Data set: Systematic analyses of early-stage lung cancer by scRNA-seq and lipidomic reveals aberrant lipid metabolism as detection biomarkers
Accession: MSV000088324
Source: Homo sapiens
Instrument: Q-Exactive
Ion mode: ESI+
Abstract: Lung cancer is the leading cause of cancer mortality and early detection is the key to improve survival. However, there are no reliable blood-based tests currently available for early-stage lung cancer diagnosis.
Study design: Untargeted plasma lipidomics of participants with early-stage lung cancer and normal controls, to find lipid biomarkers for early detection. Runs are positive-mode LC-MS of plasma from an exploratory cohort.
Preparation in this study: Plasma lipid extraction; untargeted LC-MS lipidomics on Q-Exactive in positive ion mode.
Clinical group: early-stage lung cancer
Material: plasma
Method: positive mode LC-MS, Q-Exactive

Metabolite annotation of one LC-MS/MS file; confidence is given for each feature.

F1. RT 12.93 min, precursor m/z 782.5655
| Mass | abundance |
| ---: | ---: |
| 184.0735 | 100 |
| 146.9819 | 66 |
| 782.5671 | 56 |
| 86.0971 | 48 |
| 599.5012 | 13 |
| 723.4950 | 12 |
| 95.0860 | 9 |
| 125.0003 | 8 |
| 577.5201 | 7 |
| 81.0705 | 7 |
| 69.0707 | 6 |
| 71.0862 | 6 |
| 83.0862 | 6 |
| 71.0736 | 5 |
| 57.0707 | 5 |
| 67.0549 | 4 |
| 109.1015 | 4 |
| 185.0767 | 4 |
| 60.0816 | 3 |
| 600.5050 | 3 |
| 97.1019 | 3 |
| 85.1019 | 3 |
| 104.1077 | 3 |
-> The ion is C42H82NNaO8P+. Likely class: Glycerophospholipids. Confidence 0.95.
Peak formulas, by exact mass: m/z 57.0707 C4H9+; m/z 67.0549 C5H7+; m/z 69.0707 C5H9+; m/z 71.0862 C5H11+; m/z 81.0705 C6H9+; m/z 83.0862 C6H11+; m/z 86.0971 C5H12N+; m/z 95.0860 C7H11+; m/z 109.1015 C8H13+; m/z 146.9819 C2H5NaO4P+; m/z 723.4950 C39H73NaO8P+ (C3H9N lost); m/z 782.5671 C42H82NNaO8P+ precursor

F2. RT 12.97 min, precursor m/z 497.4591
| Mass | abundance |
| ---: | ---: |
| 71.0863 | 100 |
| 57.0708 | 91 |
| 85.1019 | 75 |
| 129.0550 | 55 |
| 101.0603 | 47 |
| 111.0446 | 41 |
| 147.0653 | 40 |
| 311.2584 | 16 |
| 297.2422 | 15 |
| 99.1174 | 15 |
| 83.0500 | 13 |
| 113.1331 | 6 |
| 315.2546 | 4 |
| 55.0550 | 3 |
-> The ion is C31H61O4+. Likely class: Fatty Acyls. Confidence 0.99.
Peak formulas, by exact mass: m/z 57.0708 C4H9+; m/z 71.0863 C5H11+; m/z 83.0500 C5H7O+; m/z 85.1019 C6H13+; m/z 99.1174 C7H15+; m/z 101.0603 C5H9O2+; m/z 111.0446 C6H7O2+; m/z 113.1331 C8H17+; m/z 129.0550 C6H9O3+; m/z 147.0653 C6H11O4+; m/z 297.2422 C18H33O3+; m/z 311.2584 C19H35O3+ (C12H26O lost)

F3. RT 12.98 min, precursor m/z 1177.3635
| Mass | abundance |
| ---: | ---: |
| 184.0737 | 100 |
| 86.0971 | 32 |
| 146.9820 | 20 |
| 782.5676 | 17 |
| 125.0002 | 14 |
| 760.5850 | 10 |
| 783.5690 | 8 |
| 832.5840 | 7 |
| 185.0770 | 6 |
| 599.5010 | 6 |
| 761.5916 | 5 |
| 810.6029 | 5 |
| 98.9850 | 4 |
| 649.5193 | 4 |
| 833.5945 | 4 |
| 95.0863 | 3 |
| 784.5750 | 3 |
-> Unassigned.

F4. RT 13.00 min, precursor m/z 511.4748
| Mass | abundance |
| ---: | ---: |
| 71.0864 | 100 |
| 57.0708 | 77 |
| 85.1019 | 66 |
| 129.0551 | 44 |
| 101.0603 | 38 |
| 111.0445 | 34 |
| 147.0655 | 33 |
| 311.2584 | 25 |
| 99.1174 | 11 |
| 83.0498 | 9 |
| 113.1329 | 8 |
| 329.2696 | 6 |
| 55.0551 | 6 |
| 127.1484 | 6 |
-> The ion is C32H63O4+. Likely class: Fatty Acyls. Confidence 0.99.
Peak formulas, by exact mass: m/z 55.0551 C4H7+; m/z 57.0708 C4H9+; m/z 71.0864 C5H11+; m/z 83.0498 C5H7O+; m/z 85.1019 C6H13+; m/z 99.1174 C7H15+; m/z 101.0603 C5H9O2+; m/z 111.0445 C6H7O2+; m/z 113.1329 C8H17+; m/z 127.1484 C9H19+; m/z 129.0551 C6H9O3+; m/z 147.0655 C6H11O4+; m/z 311.2584 C19H35O3+; m/z 329.2696 C19H37O4+ (C13H26 lost)

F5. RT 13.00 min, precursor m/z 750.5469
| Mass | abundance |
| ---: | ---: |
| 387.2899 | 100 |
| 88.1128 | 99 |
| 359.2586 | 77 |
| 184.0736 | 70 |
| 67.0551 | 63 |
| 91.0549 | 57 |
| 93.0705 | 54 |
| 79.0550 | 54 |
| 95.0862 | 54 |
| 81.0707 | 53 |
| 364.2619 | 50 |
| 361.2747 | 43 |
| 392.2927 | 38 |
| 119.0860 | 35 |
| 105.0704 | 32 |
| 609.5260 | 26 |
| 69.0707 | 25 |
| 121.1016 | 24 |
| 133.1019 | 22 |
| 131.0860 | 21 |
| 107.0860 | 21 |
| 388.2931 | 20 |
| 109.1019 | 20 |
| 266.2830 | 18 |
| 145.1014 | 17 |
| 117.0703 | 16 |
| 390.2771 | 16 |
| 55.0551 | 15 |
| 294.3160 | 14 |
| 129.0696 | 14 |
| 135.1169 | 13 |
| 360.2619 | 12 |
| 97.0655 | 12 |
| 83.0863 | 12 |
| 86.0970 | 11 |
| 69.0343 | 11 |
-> The ion is C43H77NO7P+. Likely class: Glycerophospholipids. Confidence 0.91.
Peak formulas, by exact mass: m/z 55.0551 C4H7+; m/z 67.0551 C5H7+; m/z 69.0343 C4H5O+; m/z 69.0707 C5H9+; m/z 79.0550 C6H7+; m/z 81.0707 C6H9+; m/z 83.0863 C6H11+; m/z 86.0970 C5H12N+; m/z 88.1128 C5H14N+; m/z 91.0549 C7H7+; m/z 93.0705 C7H9+; m/z 95.0862 C7H11+; m/z 97.0655 C6H9O+; m/z 105.0704 C8H9+; m/z 107.0860 C8H11+; m/z 109.1019 C8H13+; m/z 117.0703 C9H9+; m/z 119.0860 C9H11+; m/z 121.1016 C9H13+; m/z 129.0696 C10H9+; m/z 131.0860 C10H11+; m/z 133.1019 C10H13+; m/z 135.1169 C10H15+; m/z 145.1014 C11H13+; m/z 184.0736 C5H15NO4P+; m/z 294.3160 C20H40N+; m/z 359.2586 C23H35O3+; m/z 361.2747 C23H37O3+; m/z 364.2619 C18H39NO4P+; m/z 387.2899 C25H39O3+; m/z 390.2771 C20H41NO4P+; m/z 392.2927 C20H43NO4P+
